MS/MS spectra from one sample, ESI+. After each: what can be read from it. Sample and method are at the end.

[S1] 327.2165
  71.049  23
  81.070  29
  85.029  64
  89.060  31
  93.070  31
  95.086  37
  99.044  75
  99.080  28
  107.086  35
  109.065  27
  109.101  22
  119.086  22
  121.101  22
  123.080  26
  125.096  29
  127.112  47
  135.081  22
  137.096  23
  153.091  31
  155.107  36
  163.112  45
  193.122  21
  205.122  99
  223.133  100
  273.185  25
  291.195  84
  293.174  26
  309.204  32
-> Ion formula C18H31O5+; adduct and structure open. Confidence 0.96. It comes off at 2.9 min.
Peaks: 71.049 C4H7O+ | 81.070 C6H9+ | 85.029 C4H5O2+ | 93.070 C7H9+ | 95.086 C7H11+ | 99.044 C5H7O2+ | 99.080 C6H11O+ | 107.086 C8H11+ | 109.065 C7H9O+ | 109.101 C8H13+ | 119.086 C9H11+ | 121.101 C9H13+ | 123.080 C8H11O+ | 125.096 C8H13O+ | 127.112 C8H15O+ | 135.081 C9H11O+ | 137.096 C9H13O+ | 153.091 C9H13O2+ | 155.107 C9H15O2+ | 163.112 C11H15O+ | 193.122 C12H17O2+ | 223.133 C13H19O3+ | 273.185 C18H25O2+ | 291.195 C18H27O3+ | 293.174 C17H25O4+

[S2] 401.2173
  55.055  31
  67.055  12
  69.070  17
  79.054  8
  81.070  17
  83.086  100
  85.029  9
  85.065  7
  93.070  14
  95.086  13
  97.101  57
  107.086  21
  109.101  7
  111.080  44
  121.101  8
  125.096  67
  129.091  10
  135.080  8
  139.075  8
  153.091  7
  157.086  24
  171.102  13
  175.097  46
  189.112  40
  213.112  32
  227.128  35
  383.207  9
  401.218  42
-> Ion formula probably C20H33O8+. Confidence 0.70. It comes off at 2.9 min.
Peaks: 55.055 C4H7+ | 67.055 C5H7+ | 69.070 C5H9+ | 79.054 C6H7+ | 81.070 C6H9+ | 83.086 C6H11+ | 85.029 C4H5O2+ | 85.065 C5H9O+ | 93.070 C7H9+ | 95.086 C7H11+ | 97.101 C7H13+ | 107.086 C8H11+ | 109.101 C8H13+ | 111.080 C7H11O+ | 121.101 C9H13+ | 125.096 C8H13O+ | 129.091 C7H13O2+ | 135.080 C9H11O+ | 139.075 C8H11O2+ | 153.091 C9H13O2+ | 157.086 C8H13O3+ | 171.102 C9H15O3+ | 175.097 C8H15O4+ | 189.112 C9H17O4+ | 213.112 C11H17O4+ | 227.128 C12H19O4+ | 383.207 C20H31O7+ | 401.218 C20H33O8+ precursor

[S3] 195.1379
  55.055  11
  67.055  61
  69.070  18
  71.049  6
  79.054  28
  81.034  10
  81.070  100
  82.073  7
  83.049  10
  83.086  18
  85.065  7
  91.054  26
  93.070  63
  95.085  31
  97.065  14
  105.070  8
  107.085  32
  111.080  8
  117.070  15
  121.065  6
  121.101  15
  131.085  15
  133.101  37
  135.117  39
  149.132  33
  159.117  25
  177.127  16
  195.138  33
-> Ion formula C12H19O2+; adduct and structure open. Confidence 1.00. It comes off at 2.9 min.
Peaks: 55.055 C4H7+ | 67.055 C5H7+ | 69.070 C5H9+ | 71.049 C4H7O+ | 79.054 C6H7+ | 81.034 C5H5O+ | 81.070 C6H9+ | 83.049 C5H7O+ | 83.086 C6H11+ | 85.065 C5H9O+ | 91.054 C7H7+ | 93.070 C7H9+ | 95.085 C7H11+ | 97.065 C6H9O+ | 105.070 C8H9+ | 107.085 C8H11+ | 111.080 C7H11O+ | 117.070 C9H9+ | 121.065 C8H9O+ | 121.101 C9H13+ | 131.085 C10H11+ | 133.101 C10H13+ | 135.117 C10H15+ | 149.132 C11H17+ | 159.117 C12H15+ | 177.127 C12H17O+ | 195.138 C12H19O2+ precursor

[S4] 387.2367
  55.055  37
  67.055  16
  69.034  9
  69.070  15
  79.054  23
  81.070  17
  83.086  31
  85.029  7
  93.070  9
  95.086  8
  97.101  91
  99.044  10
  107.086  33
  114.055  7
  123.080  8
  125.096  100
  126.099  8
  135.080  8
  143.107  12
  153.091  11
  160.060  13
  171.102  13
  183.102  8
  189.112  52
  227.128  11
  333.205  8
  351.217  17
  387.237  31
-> Ion formula C20H35O7+; adduct and structure open. Confidence 1.00. It comes off at 2.9 min.
Peaks: 55.055 C4H7+ | 67.055 C5H7+ | 69.034 C4H5O+ | 69.070 C5H9+ | 79.054 C6H7+ | 81.070 C6H9+ | 83.086 C6H11+ | 85.029 C4H5O2+ | 93.070 C7H9+ | 95.086 C7H11+ | 97.101 C7H13+ | 99.044 C5H7O2+ | 107.086 C8H11+ | 123.080 C8H11O+ | 125.096 C8H13O+ | 135.080 C9H11O+ | 143.107 C8H15O2+ | 153.091 C9H13O2+ | 171.102 C9H15O3+ | 183.102 C10H15O3+ | 189.112 C9H17O4+ | 227.128 C12H19O4+ | 333.205 C20H29O4+ | 351.217 C20H31O5+ | 387.237 C20H35O7+ precursor

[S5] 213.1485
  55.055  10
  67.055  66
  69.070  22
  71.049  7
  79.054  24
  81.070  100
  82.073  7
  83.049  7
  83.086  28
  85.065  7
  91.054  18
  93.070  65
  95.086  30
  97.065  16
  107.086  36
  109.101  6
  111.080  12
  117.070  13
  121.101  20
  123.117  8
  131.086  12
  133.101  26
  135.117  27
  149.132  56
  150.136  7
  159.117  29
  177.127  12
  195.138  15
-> Ion formula C12H21O3+; adduct and structure open. Confidence 1.00. It comes off at 3.0 min.
Peaks: 55.055 C4H7+ | 67.055 C5H7+ | 69.070 C5H9+ | 71.049 C4H7O+ | 79.054 C6H7+ | 81.070 C6H9+ | 83.049 C5H7O+ | 83.086 C6H11+ | 85.065 C5H9O+ | 91.054 C7H7+ | 93.070 C7H9+ | 95.086 C7H11+ | 97.065 C6H9O+ | 107.086 C8H11+ | 109.101 C8H13+ | 111.080 C7H11O+ | 117.070 C9H9+ | 121.101 C9H13+ | 123.117 C9H15+ | 131.086 C10H11+ | 133.101 C10H13+ | 135.117 C10H15+ | 149.132 C11H17+ | 159.117 C12H15+ | 177.127 C12H17O+ | 195.138 C12H19O2+

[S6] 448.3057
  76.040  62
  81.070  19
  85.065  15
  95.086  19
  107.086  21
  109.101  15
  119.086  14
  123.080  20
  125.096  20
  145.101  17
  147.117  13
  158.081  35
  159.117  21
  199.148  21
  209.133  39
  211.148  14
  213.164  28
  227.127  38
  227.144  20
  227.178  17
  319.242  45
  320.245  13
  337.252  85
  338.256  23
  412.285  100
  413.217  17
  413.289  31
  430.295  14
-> Ion formula C26H42NO5+; adduct and structure open. Class: Steroids and steroid derivatives. Confidence 1.00. It comes off at 3.0 min.
Peaks: 76.040 C2H6NO2+ | 81.070 C6H9+ | 85.065 C5H9O+ | 95.086 C7H11+ | 107.086 C8H11+ | 109.101 C8H13+ | 119.086 C9H11+ | 123.080 C8H11O+ | 125.096 C8H13O+ | 145.101 C11H13+ | 147.117 C11H15+ | 158.081 C7H12NO3+ | 159.117 C12H15+ | 199.148 C15H19+ | 209.133 C16H17+ | 211.148 C16H19+ | 213.164 C16H21+ | 227.127 C12H19O4+ | 227.144 C16H19O+ | 319.242 C24H31+ | 337.252 C24H33O+ | 412.285 C26H38NO3+ | 430.295 C26H40NO4+

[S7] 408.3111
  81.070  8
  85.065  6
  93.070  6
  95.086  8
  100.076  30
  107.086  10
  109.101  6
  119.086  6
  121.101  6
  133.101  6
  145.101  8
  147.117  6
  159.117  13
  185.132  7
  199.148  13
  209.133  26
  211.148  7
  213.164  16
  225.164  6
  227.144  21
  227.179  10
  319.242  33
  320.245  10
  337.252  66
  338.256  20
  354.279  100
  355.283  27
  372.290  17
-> Level 3: related to the [M+H]+ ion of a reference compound, CC(CCC(=O)OCCN)C1CCC2C3C(O)CC4CC(O)CCC4(C)C3CC(O)C12C, with -C2H4O (-44.0262 Da). So [M+H]+ of C24H41NO4. The formula is firmer than the structure. It comes off at 3.0 min.
Peaks: 93.070 C7H9+ | 95.086 C7H11+ | 100.076 C5H10NO+ | 107.086 C8H11+ | 109.101 C8H13+ | 119.086 C9H11+ | 121.101 C9H13+ | 133.101 C10H13+ | 147.117 C11H15+ | 159.117 C12H15+ | 185.132 C14H17+ | 199.148 C15H19+ | 209.133 C16H17+ | 211.148 C16H19+ | 213.164 C16H21+ | 319.242 C24H31+ | 337.252 C24H33O+ | 354.279 C24H36NO+ | 372.290 C24H38NO2+

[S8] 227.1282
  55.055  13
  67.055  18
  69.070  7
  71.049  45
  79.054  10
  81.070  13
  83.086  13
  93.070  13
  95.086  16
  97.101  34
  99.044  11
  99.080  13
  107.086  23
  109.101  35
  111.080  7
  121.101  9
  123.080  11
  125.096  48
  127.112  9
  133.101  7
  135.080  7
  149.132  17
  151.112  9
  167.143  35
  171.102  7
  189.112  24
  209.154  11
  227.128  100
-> Ion formula C12H19O4+; adduct and structure open. Possibly formed in the source. Confidence 0.99. It comes off at 3.0 min.
Peaks: 55.055 C4H7+ | 67.055 C5H7+ | 69.070 C5H9+ | 71.049 C4H7O+ | 79.054 C6H7+ | 81.070 C6H9+ | 83.086 C6H11+ | 93.070 C7H9+ | 95.086 C7H11+ | 97.101 C7H13+ | 99.044 C5H7O2+ | 99.080 C6H11O+ | 107.086 C8H11+ | 109.101 C8H13+ | 111.080 C7H11O+ | 121.101 C9H13+ | 123.080 C8H11O+ | 125.096 C8H13O+ | 127.112 C8H15O+ | 133.101 C10H13+ | 135.080 C9H11O+ | 149.132 C11H17+ | 151.112 C10H15O+ | 171.102 C9H15O3+ | 189.112 C9H17O4+ | 227.128 C12H19O4+ precursor

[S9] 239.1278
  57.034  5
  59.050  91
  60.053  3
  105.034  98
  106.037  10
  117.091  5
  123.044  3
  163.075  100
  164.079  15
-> Ion C13H19O4+, likely [M+H]+ of C13H18O4; structure open. Class: Benzene and substituted derivatives. Confidence 0.98. It comes off at 3.0 min.
Chance of each structure for C13H18O4 [M+H]+: 1-(1-hydroxypropan-2-yloxy)propan-2-yl benzoate, CC(CO)OCC(C)OC(=O)c1ccccc1: 0.05 | 3-(3-hydroxypropoxy)propyl benzoate, O=C(OCCCOCCCO)c1ccccc1: 0.04 | 1-(2-hydroxypropoxy)propan-2-yl benzoate, CC(O)COCC(C)OC(=O)c1ccccc1: 0.03 | other: 0.88
Peaks: 57.034 C3H5O+ | 59.050 C3H7O+ | 105.034 C7H5O+ | 117.091 C6H13O2+ | 163.075 C10H11O2+

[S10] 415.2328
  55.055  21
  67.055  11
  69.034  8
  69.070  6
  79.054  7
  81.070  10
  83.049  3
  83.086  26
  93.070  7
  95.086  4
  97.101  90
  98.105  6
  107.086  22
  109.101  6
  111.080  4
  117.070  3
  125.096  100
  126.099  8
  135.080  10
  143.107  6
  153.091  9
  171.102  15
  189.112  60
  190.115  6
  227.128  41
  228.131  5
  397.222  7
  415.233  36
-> Ion formula C21H35O8+; adduct and structure open. Confidence 0.94. It comes off at 3.0 min.
Peaks: 55.055 C4H7+ | 67.055 C5H7+ | 69.034 C4H5O+ | 69.070 C5H9+ | 79.054 C6H7+ | 81.070 C6H9+ | 83.086 C6H11+ | 93.070 C7H9+ | 97.101 C7H13+ | 107.086 C8H11+ | 109.101 C8H13+ | 111.080 C7H11O+ | 125.096 C8H13O+ | 135.080 C9H11O+ | 143.107 C8H15O2+ | 153.091 C9H13O2+ | 171.102 C9H15O3+ | 189.112 C9H17O4+ | 227.128 C12H19O4+ | 397.222 C21H33O7+ | 415.233 C21H35O8+ precursor

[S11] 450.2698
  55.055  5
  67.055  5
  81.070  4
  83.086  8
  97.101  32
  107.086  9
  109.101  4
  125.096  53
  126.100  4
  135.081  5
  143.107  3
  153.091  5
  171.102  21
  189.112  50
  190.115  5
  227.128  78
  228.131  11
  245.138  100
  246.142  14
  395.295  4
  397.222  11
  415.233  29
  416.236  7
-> Ion formula probably C21H40NO9+. It comes off at 3.1 min.
Peaks: 55.055 C4H7+ | 67.055 C5H7+ | 81.070 C6H9+ | 83.086 C6H11+ | 97.101 C7H13+ | 107.086 C8H11+ | 125.096 C8H13O+ | 135.081 C9H11O+ | 153.091 C9H13O2+ | 171.102 C9H15O3+ | 189.112 C9H17O4+ | 227.128 C12H19O4+ | 245.138 C12H21O5+ | 397.222 C21H33O7+ | 415.233 C21H35O8+

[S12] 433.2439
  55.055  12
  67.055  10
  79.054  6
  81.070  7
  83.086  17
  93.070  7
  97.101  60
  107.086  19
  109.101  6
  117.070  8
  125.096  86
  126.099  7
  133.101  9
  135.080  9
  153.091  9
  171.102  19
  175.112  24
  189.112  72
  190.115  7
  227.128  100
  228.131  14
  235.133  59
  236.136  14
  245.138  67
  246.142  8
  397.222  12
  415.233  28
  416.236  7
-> Ion formula probably C21H37O9+. It comes off at 3.1 min.
Peaks: 55.055 C4H7+ | 67.055 C5H7+ | 79.054 C6H7+ | 81.070 C6H9+ | 83.086 C6H11+ | 93.070 C7H9+ | 97.101 C7H13+ | 107.086 C8H11+ | 109.101 C8H13+ | 117.070 C9H9+ | 125.096 C8H13O+ | 133.101 C10H13+ | 135.080 C9H11O+ | 153.091 C9H13O2+ | 171.102 C9H15O3+ | 175.112 C12H15O+ | 189.112 C9H17O4+ | 227.128 C12H19O4+ | 235.133 C14H19O3+ | 245.138 C12H21O5+ | 397.222 C21H33O7+ | 415.233 C21H35O8+

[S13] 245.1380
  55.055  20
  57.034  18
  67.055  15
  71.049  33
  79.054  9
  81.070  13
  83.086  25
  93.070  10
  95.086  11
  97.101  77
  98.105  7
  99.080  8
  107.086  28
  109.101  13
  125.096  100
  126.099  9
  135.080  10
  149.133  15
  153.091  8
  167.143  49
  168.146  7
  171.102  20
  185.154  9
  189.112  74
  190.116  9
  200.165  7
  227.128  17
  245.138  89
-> Ion formula C12H21O5+; adduct and structure open. Confidence 1.00. It comes off at 3.1 min.
Peaks: 55.055 C4H7+ | 57.034 C3H5O+ | 67.055 C5H7+ | 71.049 C4H7O+ | 79.054 C6H7+ | 81.070 C6H9+ | 83.086 C6H11+ | 93.070 C7H9+ | 95.086 C7H11+ | 97.101 C7H13+ | 99.080 C6H11O+ | 107.086 C8H11+ | 109.101 C8H13+ | 125.096 C8H13O+ | 135.080 C9H11O+ | 149.133 C11H17+ | 153.091 C9H13O2+ | 167.143 C11H19O+ | 171.102 C9H15O3+ | 189.112 C9H17O4+ | 227.128 C12H19O4+ | 245.138 C12H21O5+ precursor

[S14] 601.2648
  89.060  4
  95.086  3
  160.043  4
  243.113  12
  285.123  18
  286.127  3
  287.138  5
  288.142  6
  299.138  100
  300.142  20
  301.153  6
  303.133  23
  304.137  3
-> Ion formula C33H37N4O7+; adduct and structure open. Class: Tetrapyrroles and derivatives. Confidence 0.95. It comes off at 3.1 min.
Peaks: 243.113 C14H15N2O2+ | 285.123 C16H17N2O3+ | 287.138 C16H19N2O3+ | 299.138 C17H19N2O3+ | 301.153 C17H21N2O3+ | 303.133 C16H19N2O4+

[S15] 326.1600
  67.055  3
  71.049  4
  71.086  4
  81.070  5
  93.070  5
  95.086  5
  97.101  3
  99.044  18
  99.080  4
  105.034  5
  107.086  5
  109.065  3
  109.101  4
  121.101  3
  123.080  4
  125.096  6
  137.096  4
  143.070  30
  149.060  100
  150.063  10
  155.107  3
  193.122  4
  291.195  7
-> Ion C16H24NO6+, likely [M+NH4]+ of C16H20O6; structure open. Class: Benzene and substituted derivatives. Confidence 0.94. It comes off at 3.1 min.
Chance of each structure for C16H20O6 [M+NH4]+: CC(=O)CCC(=O)OCCOCCOC(=O)c1ccccc1 (in silico): 0.20 | other: 0.80
Peaks: 81.070 C6H9+ | 93.070 C7H9+ | 95.086 C7H11+ | 99.044 C5H7O2+ | 99.080 C6H11O+ | 105.034 C7H5O+ | 107.086 C8H11+ | 125.096 C8H13O+ | 143.070 C7H11O3+ | 149.060 C9H9O2+

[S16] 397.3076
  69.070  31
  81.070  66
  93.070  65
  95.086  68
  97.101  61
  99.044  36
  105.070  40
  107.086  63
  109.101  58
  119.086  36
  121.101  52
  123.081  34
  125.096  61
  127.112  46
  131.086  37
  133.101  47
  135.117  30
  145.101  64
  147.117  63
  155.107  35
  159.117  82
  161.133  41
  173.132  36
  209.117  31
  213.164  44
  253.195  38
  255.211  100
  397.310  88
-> Ion formula C27H41O2+; adduct and structure open. Class: Steroids and steroid derivatives. Confidence 1.00. It comes off at 3.1 min.
Chance of each structure: 3beta,7alpha-Dihydroxy-5-cholestenoate, CC(CCCC(C)C1CCC2C3C(O)C=C4CC(O)CCC4(C)C3CCC12C)C(=O)O as [M+H-2H2O]+: 0.22 | CC(CCCC(C)C1CCC2C3C=CC4=CC(O)CCC4(C)C3CCC12C)C(=O)O as [M+H-H2O]+: 0.04 | 3beta,4beta-dihydroxycholest-5-en-26-oate, CC(CCCC(C)C1CCC2C3CC=C4C(O)C(O)CCC4(C)C3CCC12C)C(=O)O as [M+H-2H2O]+: 0.04 | other: 0.70
Peaks: 69.070 C5H9+ | 81.070 C6H9+ | 93.070 C7H9+ | 95.086 C7H11+ | 97.101 C7H13+ | 99.044 C5H7O2+ | 105.070 C8H9+ | 107.086 C8H11+ | 109.101 C8H13+ | 119.086 C9H11+ | 121.101 C9H13+ | 123.081 C8H11O+ | 125.096 C8H13O+ | 127.112 C8H15O+ | 131.086 C10H11+ | 133.101 C10H13+ | 135.117 C10H15+ | 145.101 C11H13+ | 147.117 C11H15+ | 155.107 C9H15O2+ | 159.117 C12H15+ | 161.133 C12H17+ | 173.132 C13H17+ | 213.164 C16H21+ | 253.195 C19H25+ | 255.211 C19H27+ | 397.310 C27H41O2+ precursor

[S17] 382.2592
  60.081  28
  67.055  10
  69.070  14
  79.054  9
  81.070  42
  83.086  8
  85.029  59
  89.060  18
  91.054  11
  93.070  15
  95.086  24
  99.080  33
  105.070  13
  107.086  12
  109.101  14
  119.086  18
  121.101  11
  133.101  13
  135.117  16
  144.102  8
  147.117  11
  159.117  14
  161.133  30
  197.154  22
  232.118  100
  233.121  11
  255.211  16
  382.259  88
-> CAR 14:3;O, C21H35NO5, [M+H]+; acylcarnitine by its class-specific fragments. The places of the oxygens and of any double bond are not determined. It comes off at 3.1 min.
Peaks: 60.081 C3H10N+ | 67.055 C5H7+ | 69.070 C5H9+ | 79.054 C6H7+ | 81.070 C6H9+ | 83.086 C6H11+ | 85.029 C4H5O2+ | 91.054 C7H7+ | 93.070 C7H9+ | 95.086 C7H11+ | 99.080 C6H11O+ | 105.070 C8H9+ | 107.086 C8H11+ | 109.101 C8H13+ | 119.086 C9H11+ | 121.101 C9H13+ | 133.101 C10H13+ | 135.117 C10H15+ | 144.102 C7H14NO2+ | 147.117 C11H15+ | 159.117 C12H15+ | 161.133 C12H17+ | 197.154 C12H21O2+ | 232.118 C10H18NO5+ | 255.211 C19H27+ | 382.259 C21H36NO5+ precursor

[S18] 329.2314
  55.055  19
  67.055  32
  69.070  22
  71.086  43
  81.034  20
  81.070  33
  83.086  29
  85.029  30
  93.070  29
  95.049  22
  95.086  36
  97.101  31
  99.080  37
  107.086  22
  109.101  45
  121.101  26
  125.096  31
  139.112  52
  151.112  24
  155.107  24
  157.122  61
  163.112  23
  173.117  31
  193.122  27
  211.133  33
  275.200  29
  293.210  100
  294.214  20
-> Ion C18H33O5+, likely [M+H]+ of C18H32O5; structure open. Confidence 0.83. It comes off at 3.1 min.
Peaks: 55.055 C4H7+ | 67.055 C5H7+ | 69.070 C5H9+ | 71.086 C5H11+ | 81.034 C5H5O+ | 81.070 C6H9+ | 83.086 C6H11+ | 85.029 C4H5O2+ | 93.070 C7H9+ | 95.049 C6H7O+ | 95.086 C7H11+ | 97.101 C7H13+ | 99.080 C6H11O+ | 107.086 C8H11+ | 109.101 C8H13+ | 121.101 C9H13+ | 125.096 C8H13O+ | 139.112 C9H15O+ | 151.112 C10H15O+ | 155.107 C9H15O2+ | 157.122 C9H17O2+ | 163.112 C11H15O+ | 173.117 C9H17O3+ | 211.133 C12H19O3+ | 275.200 C18H27O2+ | 293.210 C18H29O3+

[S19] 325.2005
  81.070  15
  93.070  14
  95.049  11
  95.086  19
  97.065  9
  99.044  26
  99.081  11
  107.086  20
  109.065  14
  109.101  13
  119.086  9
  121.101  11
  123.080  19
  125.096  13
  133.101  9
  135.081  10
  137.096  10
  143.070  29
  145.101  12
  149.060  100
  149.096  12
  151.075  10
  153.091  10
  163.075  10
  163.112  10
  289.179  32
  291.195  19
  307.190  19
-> Ion formula C18H29O5+; adduct and structure open. Class: Benzene and substituted derivatives. Confidence 0.99. It comes off at 3.1 min.
Peaks: 81.070 C6H9+ | 93.070 C7H9+ | 95.049 C6H7O+ | 95.086 C7H11+ | 97.065 C6H9O+ | 99.044 C5H7O2+ | 99.081 C6H11O+ | 107.086 C8H11+ | 109.065 C7H9O+ | 109.101 C8H13+ | 119.086 C9H11+ | 121.101 C9H13+ | 123.080 C8H11O+ | 125.096 C8H13O+ | 133.101 C10H13+ | 135.081 C9H11O+ | 137.096 C9H13O+ | 143.070 C7H11O3+ | 145.101 C11H13+ | 149.060 C9H9O2+ | 149.096 C10H13O+ | 151.075 C9H11O2+ | 153.091 C9H13O2+ | 163.075 C10H11O2+ | 163.112 C11H15O+ | 289.179 C18H25O3+ | 307.190 C18H27O4+

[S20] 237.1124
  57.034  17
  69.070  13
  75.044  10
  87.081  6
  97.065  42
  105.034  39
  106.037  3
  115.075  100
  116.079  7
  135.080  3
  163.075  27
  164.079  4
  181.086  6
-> Ion C13H17O4+, likely [M+H]+ of C13H16O4; structure open. Class: Benzene and substituted derivatives. Confidence 0.93. It comes off at 3.1 min.
Peaks: 57.034 C3H5O+ | 69.070 C5H9+ | 75.044 C3H7O2+ | 87.081 C5H11O+ | 97.065 C6H9O+ | 105.034 C7H5O+ | 115.075 C6H11O2+ | 163.075 C10H11O2+ | 181.086 C10H13O3+

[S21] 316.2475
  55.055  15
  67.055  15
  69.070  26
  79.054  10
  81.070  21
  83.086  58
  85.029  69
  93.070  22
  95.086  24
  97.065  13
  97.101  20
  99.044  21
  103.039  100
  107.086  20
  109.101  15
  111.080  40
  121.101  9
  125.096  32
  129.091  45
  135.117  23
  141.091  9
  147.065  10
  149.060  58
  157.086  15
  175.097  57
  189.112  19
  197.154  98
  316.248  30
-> acylcarnitine; CAR 10:0; C17H33NO4; [M+H]+. It comes off at 3.2 min.
Peaks: 55.055 C4H7+ | 67.055 C5H7+ | 69.070 C5H9+ | 79.054 C6H7+ | 81.070 C6H9+ | 83.086 C6H11+ | 85.029 C4H5O2+ | 93.070 C7H9+ | 95.086 C7H11+ | 97.065 C6H9O+ | 97.101 C7H13+ | 99.044 C5H7O2+ | 103.039 C4H7O3+ | 107.086 C8H11+ | 109.101 C8H13+ | 111.080 C7H11O+ | 121.101 C9H13+ | 125.096 C8H13O+ | 129.091 C7H13O2+ | 135.117 C10H15+ | 141.091 C8H13O2+ | 147.065 C6H11O4+ | 149.060 C9H9O2+ | 157.086 C8H13O3+ | 175.097 C8H15O4+ | 189.112 C9H17O4+ | 197.154 C12H21O2+ | 316.248 C17H34NO4+ precursor

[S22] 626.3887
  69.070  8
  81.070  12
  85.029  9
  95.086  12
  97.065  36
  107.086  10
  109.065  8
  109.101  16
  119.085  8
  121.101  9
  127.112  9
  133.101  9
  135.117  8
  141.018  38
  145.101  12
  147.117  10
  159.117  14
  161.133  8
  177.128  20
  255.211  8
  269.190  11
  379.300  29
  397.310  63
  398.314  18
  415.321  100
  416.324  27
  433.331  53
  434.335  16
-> Ion C33H56NO10+, likely [M+NH4]+ of C33H52O10; structure open. Class: Steroids and steroid derivatives. Confidence 0.91. It comes off at 3.2 min.
Peaks: 69.070 C5H9+ | 81.070 C6H9+ | 85.029 C4H5O2+ | 95.086 C7H11+ | 97.065 C6H9O+ | 107.086 C8H11+ | 109.065 C7H9O+ | 109.101 C8H13+ | 119.085 C9H11+ | 121.101 C9H13+ | 127.112 C8H15O+ | 133.101 C10H13+ | 135.117 C10H15+ | 141.018 C6H5O4+ | 145.101 C11H13+ | 147.117 C11H15+ | 159.117 C12H15+ | 161.133 C12H17+ | 177.128 C12H17O+ | 255.211 C19H27+ | 269.190 C19H25O+ | 397.310 C27H41O2+ | 415.321 C27H43O3+ | 433.331 C27H45O4+

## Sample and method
Sample origin: Homo sapiens
Mass spectrometer: Q Exactive
Material: feces
Extract: ethanol-water (9:1)
Method: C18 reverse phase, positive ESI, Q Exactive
Time: day 5
Keywords: SEED, untargeted metabolomics, fecal
